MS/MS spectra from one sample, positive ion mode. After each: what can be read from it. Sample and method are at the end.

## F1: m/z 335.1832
intense (> 50 %)	335.1827 [precursor]
moderate (15–50 %)	277.1771 [C15H26NaO3+]
faint (≤ 15 %)	81.0702 [C6H9+],93.0700 [C7H9+],95.0856 [C7H11+],99.0442 [C5H7O2+],107.0857 [C8H11+],109.0649 [C7H9O+],123.0806,125.0962
Interpretation: Composition C17H28NaO5+; not identified further. Another ion of the same compound would help confirm this. Confidence 0.95. Elutes at 210 s.

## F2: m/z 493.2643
intense (> 50 %)	97.1014 [C7H13+],125.0962,189.1124 [C9H17O4+],227.1282 [C12H19O4+],245.1383 [C12H21O5+]
moderate (15–50 %)	107.0857 [C8H11+],121.1013,149.0964,167.1070 [C10H15O2+],475.2541 [C23H39O10+]
Interpretation: Likely formula C23H40O11 ([M+H]+, ion C23H41O11+). Confidence 0.93. Elutes at 213 s.

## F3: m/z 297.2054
intense (> 50 %)	95.0857 [C7H11+],107.0857 [C8H11+],125.0963,155.1069 [C9H15O2+]
moderate (15–50 %)	93.0701 [C7H9+],109.0650 [C7H9O+],109.1014 [C8H13+],111.0807 [C7H11O+],137.0965 [C9H13O+],153.0913
Interpretation: Ion formula probably C17H29O4+. Confidence 0.56. Elutes at 237 s.

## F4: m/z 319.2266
intense (> 50 %)	255.2107 [C19H27+],273.2211 [C19H29O+]
moderate (15–50 %)	107.0856 [C8H11+],109.1013 [C8H13+],123.1169 [C9H15+],125.0962,147.1169 [C11H15+],151.1119 [C10H15O+],301.2161 [C20H29O2+],319.2266 [precursor]
Interpretation: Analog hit: 7-hydroxy-1,4a-dimethyl-9-oxo-7-propan-2-yl-2,3,4,4b,5,6,10,10a-octahydrophenanthrene-1-carboxylic acid | CC(C)C1(O)C=C2C(=O)CC3C(C)(C(=O)O)CCCC3(C)C2CC1 | [M+H-H2O]+ | delta +2.0157 | +H2. Ion formula C20H31O3+. The link is tentative. Elutes at 264 s.

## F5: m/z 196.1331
intense (> 50 %)	196.1333 [precursor]
moderate (15–50 %)	80.0497 [C5H6N+],94.0652 [C6H8N+],126.0551 [C6H8NO2+],150.1279 [C10H16N+]
faint (≤ 15 %)	71.0859 [C5H11+],81.0701 [C6H9+],109.1013 [C8H13+],113.9638,131.9743
Interpretation: Composition C11H18NO2+; not identified further. Confidence 0.99. Elutes at 270 s.

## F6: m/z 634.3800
intense (> 50 %)	97.1013 [C7H13+],125.0962,189.1123 [C9H17O4+],227.1281 [C12H19O4+]
moderate (15–50 %)	81.0701 [C6H9+],83.0858 [C6H11+],107.0856 [C8H11+],121.1012,245.1383 [C12H21O5+],429.2487 [C22H37O8+]
Interpretation: Likely formula C31H52O12 ([M+NH4]+, ion C31H56NO12+). Confidence 0.96. Elutes at 290 s.

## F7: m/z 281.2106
intense (> 50 %)	263.2005 [C17H27O2+],281.2108 [precursor]
moderate (15–50 %)	71.0859 [C5H11+],99.0805,137.0961 [C9H13O+],151.1119 [C10H15O+]
faint (≤ 15 %)	67.0546 [C5H7+],93.0700 [C7H9+],95.0856 [C7H11+],109.1013 [C8H13+]
Interpretation: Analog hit: FA 18:2;O3 | [M+H-2H2O]+ | delta -12.0000 | -C. That gives C17H29O3+. The link is tentative. Elutes at 294 s.

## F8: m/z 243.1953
intense (> 50 %)	71.0859 [C5H11+],99.0806 [C6H11O+]
moderate (15–50 %)	57.0705 [C4H9+],81.0701 [C6H9+],95.0857 [C7H11+],97.1013 [C7H13+],109.1013 [C8H13+],123.0806,123.1169 [C9H15+],189.1640 [C14H21+]
Interpretation: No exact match. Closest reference: FA 18:1;O2 ([M+H-H2O]+ 297.2424), shifted by -54.0470 (-C4H6). Ion formula C14H27O3+. The link is tentative. Elutes at 297 s.

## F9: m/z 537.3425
intense (> 50 %)	97.1013 [C7H13+],125.0961,189.1122 [C9H17O4+],227.1280 [C12H19O4+],245.1383 [C12H21O5+],275.2002 [C18H27O2+]
moderate (15–50 %)	83.0857 [C6H11+],107.0856 [C8H11+],151.1119 [C10H15O+],177.1275 [C12H17O+]
Interpretation: Formula C30H48O8 ([M+H]+), rings plus double bonds: 7. No structure assigned. Elutes at 313 s.

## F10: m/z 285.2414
intense (> 50 %)	57.0704 [C4H9+],69.0703 [C5H9+],71.0859 [C5H11+],81.0701 [C6H9+],83.0857 [C6H11+],85.1013 [C6H13+],95.0856 [C7H11+],97.1013 [C7H13+],109.1013 [C8H13+],243.2876
Interpretation: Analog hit: FA 18:2;O | [M+H]+ | delta -12.0000 | -C. Likely C17H32O3, observed as [M+H]+. The link is tentative. Elutes at 321 s.

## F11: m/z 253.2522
intense (> 50 %)	253.2527 [precursor]
moderate (15–50 %)	57.0704 [C4H9+],71.0495 [C4H7O+],81.0701 [C6H9+],95.0856 [C7H11+],109.1013 [C8H13+]
faint (≤ 15 %)	67.0546 [C5H7+],69.0703 [C5H9+],71.0859 [C5H11+],83.0857 [C6H11+]
Interpretation: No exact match. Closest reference: stearic acid, CCCCCCCCCCCCCCCCCC(=O)O ([M+H-H2O]+ 267.2682), shifted by -14.0157 (-CH2). Ion formula C17H33O+. The formula is firmer than the structure. Elutes at 338 s.

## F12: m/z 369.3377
intense (> 50 %)	81.0702 [C6H9+],83.0858 [C6H11+],95.0857 [C7H11+],97.1013 [C7H13+],109.1012 [C8H13+]
moderate (15–50 %)	57.0704 [C4H9+],69.0703 [C5H9+],71.0859 [C5H11+],111.1170 [C8H15+],123.1169 [C9H15+]
Interpretation: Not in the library, but it fragments like FA 22:1 offset by +30.0106 = +CH2O. Likely C23H44O3, observed as [M+H]+. The link is tentative. Elutes at 352 s.

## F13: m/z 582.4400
intense (> 50 %)	135.1169 [C10H15+],163.1120 [C11H15O+],227.1281 [C12H19O4+],339.2898 [C21H39O3+]
moderate (15–50 %)	81.0701 [C6H9+],95.0856 [C7H11+],121.1013,145.1012 [C11H13+],283.1538 [C15H23O5+],547.3989 [C33H55O6+]
Interpretation: Likely formula C33H56O7 ([M+NH4]+, ion C33H60NO7+). Confidence 0.93. Elutes at 352 s.

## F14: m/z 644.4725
intense (> 50 %)	81.0701 [C6H9+],95.0492 [C6H7O+],95.0856 [C7H11+],99.0441 [C5H7O2+],109.0648 [C7H9O+]
moderate (15–50 %)	57.0704 [C4H9+],93.0700 [C7H9+],109.1014 [C8H13+],123.0804,165.0912 [C10H13O2+]
Interpretation: Likely formula C35H62O9 ([M+NH4]+, ion C35H66NO9+). Confidence 0.98. Elutes at 353 s.

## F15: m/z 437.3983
intense (> 50 %)	81.0701 [C6H9+],95.0856 [C7H11+],109.1013 [C8H13+],419.3911 [C28H51O2+]
moderate (15–50 %)	57.0704 [C4H9+],67.0546 [C5H7+],69.0703 [C5H9+],83.0857 [C6H11+],97.1013 [C7H13+],121.1012
Interpretation: Composition C28H53O3+; not identified further. Class: Fatty Acyls. Confidence 0.97. Elutes at 354 s.

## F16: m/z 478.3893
intense (> 50 %)	71.0859 [C5H11+],87.0442 [C4H7O2+],95.0858 [C7H11+],111.0442 [C6H7O2+],133.1013,161.0963 [C11H13O+],163.0970 [C7H15O4+],179.1069 [C11H15O2+]
moderate (15–50 %)	57.0704 [C4H9+],81.0702 [C6H9+]
Interpretation: Likely formula C29H48O4 ([M+NH4]+, ion C29H52NO4+). Confidence 0.96. Elutes at 367 s.

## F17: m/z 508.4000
intense (> 50 %)	161.0963 [C11H13O+],189.0911 [C12H13O2+]
moderate (15–50 %)	207.1018 [C12H15O3+]
faint (≤ 15 %)	81.0701 [C6H9+],95.0858 [C7H11+],133.1012,143.0857 [C11H11+],145.1013 [C11H13+]
Interpretation: Likely formula C30H50O5 ([M+NH4]+, ion C30H54NO5+). Confidence 0.96. Elutes at 367 s.

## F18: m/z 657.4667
intense (> 50 %)	401.2304 [C22H34NaO5+]
moderate (15–50 %)	657.4706 [precursor]
faint (≤ 15 %)	81.0701 [C6H9+],95.0857 [C7H11+],99.0442 [C5H7O2+],109.0649 [C7H9O+],149.0962,183.1018 [C10H15O3+],291.1588 [C17H23O4+],402.2336
Interpretation: Likely formula C38H66O7 ([M+Na]+, ion C38H66NaO7+). Confidence 0.92. Elutes at 389 s.

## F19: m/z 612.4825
intense (> 50 %)	149.0963,167.1068 [C10H15O2+],195.1017 [C11H15O3+],293.1745 [C17H25O4+]
moderate (15–50 %)	81.0701 [C6H9+],111.0805 [C7H11O+],125.0962,137.0962 [C9H13O+],139.0754 [C8H11O2+],275.1641 [C17H23O3+]
Interpretation: Best formula C35H62O7 as [M+NH4]+; not identified further. Elutes at 396 s.

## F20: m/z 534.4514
intense (> 50 %)	59.0497 [C3H7O+],111.0442 [C6H7O2+],133.1011,161.0965 [C11H13O+],179.1069 [C11H15O2+]
moderate (15–50 %)	87.0442 [C4H7O2+],89.0599,103.0754 [C5H11O2+],107.0858 [C8H11+],147.1015 [C7H15O3+]
Interpretation: Composition C33H60NO4+; not identified further. Confidence 0.93. Elutes at 406 s.

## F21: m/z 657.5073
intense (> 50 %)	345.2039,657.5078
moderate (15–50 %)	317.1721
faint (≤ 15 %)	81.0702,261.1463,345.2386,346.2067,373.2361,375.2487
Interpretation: No confident match or formula. Elutes at 442 s.

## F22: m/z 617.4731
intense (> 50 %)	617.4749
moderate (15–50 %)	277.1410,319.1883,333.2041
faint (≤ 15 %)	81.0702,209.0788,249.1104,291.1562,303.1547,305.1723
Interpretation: Unknown. Elutes at 444 s.

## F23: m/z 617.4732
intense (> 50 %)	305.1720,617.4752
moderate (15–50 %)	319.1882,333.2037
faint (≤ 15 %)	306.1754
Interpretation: Unknown. Elutes at 454 s.

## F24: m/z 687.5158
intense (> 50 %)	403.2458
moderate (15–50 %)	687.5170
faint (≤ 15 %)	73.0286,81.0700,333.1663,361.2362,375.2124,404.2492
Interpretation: Not annotated. Elutes at 459 s.

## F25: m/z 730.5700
intense (> 50 %)	184.0735 [C5H15NO4P+]
moderate (15–50 %)	339.2899 [C21H39O3+]
faint (≤ 15 %)	57.0704 [C4H9+],69.0703 [C5H9+],71.0859 [C5H11+],81.0701 [C6H9+],83.0857 [C6H11+],86.0966 [C5H12N+],95.0856 [C7H11+],392.2921 [C20H43NO4P+]
Interpretation: Composition C41H81NO7P+; not identified further. Class: Glycerophospholipids. Confidence 0.99. Elutes at 463 s.

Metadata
Species: Homo sapiens
Acquired on: Q Exactive
Material: oral cavity
Extract: ethanol-water (9:1)
Clinical group: healthy
Method: C18 positive ESI, Q Exactive
Project: Amerindians UrbanizationGradient
MassIVE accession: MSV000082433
